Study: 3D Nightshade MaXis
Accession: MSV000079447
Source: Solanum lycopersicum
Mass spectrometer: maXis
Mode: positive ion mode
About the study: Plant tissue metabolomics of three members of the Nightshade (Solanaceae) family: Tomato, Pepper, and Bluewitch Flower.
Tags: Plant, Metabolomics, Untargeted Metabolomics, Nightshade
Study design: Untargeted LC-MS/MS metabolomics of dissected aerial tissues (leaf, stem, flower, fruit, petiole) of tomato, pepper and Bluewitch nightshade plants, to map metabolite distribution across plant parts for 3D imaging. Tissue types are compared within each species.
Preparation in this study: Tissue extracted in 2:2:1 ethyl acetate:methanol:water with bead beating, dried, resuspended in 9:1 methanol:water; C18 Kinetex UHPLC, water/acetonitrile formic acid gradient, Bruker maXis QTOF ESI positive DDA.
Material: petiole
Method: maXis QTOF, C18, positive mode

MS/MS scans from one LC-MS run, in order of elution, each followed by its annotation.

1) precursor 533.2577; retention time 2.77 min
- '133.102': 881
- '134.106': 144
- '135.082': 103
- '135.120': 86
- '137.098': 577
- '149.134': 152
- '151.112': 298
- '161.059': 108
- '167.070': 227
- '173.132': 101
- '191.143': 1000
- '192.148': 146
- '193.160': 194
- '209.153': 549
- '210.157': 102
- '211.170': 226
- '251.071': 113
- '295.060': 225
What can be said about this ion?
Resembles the [M+H]+ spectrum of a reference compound (CC1=C(C=CC(C)OC2OC(CO)C(O)C(O)C2OC2OCC(O)(CO)C2O)C(C)(C)CC(=O)C1, m/z 503.2487); the precursor differs by +CH2O. Ion C25H41O12+, neutral C25H40O12. The scaffold is a hypothesis.
Peak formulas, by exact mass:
  133.102 = C10H13+
  135.082 = C9H11O+
  137.098 = C9H13O+
  149.134 = C11H17+
  151.112 = C10H15O+
  191.143 = C13H19O+
  193.160 = C13H21O+
  209.153 = C13H21O2+

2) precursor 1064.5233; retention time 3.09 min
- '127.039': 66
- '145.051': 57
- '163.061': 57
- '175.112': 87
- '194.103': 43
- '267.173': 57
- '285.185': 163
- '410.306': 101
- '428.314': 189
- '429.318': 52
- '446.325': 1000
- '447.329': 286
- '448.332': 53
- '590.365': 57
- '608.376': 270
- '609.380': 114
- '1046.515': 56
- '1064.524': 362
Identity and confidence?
Ion formula C50H82NO23+; adduct and structure open. (p = 0.93).
Peak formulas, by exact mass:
  127.039 = C6H7O3+
  145.051 = C6H9O4+
  163.061 = C6H11O5+
  175.112 = C12H15O+
  194.103 = C7H16NO5+
  285.185 = C19H25O2+
  1064.524 = precursor

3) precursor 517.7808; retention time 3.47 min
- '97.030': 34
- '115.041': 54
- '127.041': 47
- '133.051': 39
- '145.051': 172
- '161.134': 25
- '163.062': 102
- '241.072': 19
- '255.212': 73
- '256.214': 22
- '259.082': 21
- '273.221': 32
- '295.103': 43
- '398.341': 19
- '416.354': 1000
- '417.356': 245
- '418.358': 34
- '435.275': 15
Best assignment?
No annotation.

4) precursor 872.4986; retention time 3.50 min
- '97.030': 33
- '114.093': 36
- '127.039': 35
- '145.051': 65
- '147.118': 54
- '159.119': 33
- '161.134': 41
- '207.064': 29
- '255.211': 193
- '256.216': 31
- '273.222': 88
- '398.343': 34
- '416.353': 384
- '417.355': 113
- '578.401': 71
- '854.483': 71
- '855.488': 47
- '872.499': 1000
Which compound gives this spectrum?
Ion formula C44H74NO16+; adduct and structure open. Class: Steroids and steroid derivatives. (p = 0.98).
Peak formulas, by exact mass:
  97.030 = C5H5O2+
  114.093 = C6H12NO+
  127.039 = C6H7O3+
  145.051 = C6H9O4+
  147.118 = C11H15+
  159.119 = C12H15+
  161.134 = C12H17+
  255.211 = C19H27+
  273.222 = C19H29O+
  398.343 = C27H44NO+
  872.499 = precursor

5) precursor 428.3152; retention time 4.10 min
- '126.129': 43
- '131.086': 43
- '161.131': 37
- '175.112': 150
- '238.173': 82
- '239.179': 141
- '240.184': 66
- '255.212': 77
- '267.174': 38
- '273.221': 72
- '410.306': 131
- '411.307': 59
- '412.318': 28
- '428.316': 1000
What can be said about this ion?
Likely formula C27H41NO3 ([M+H]+, ion C27H42NO3+). Class: Steroids and steroid derivatives. (p = 0.94).
Peak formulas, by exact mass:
  126.129 = C8H16N+
  131.086 = C10H11+
  175.112 = C12H15O+
  255.212 = C19H27+
  273.221 = C19H29O+
  410.306 = C27H40NO2+
  428.316 = precursor
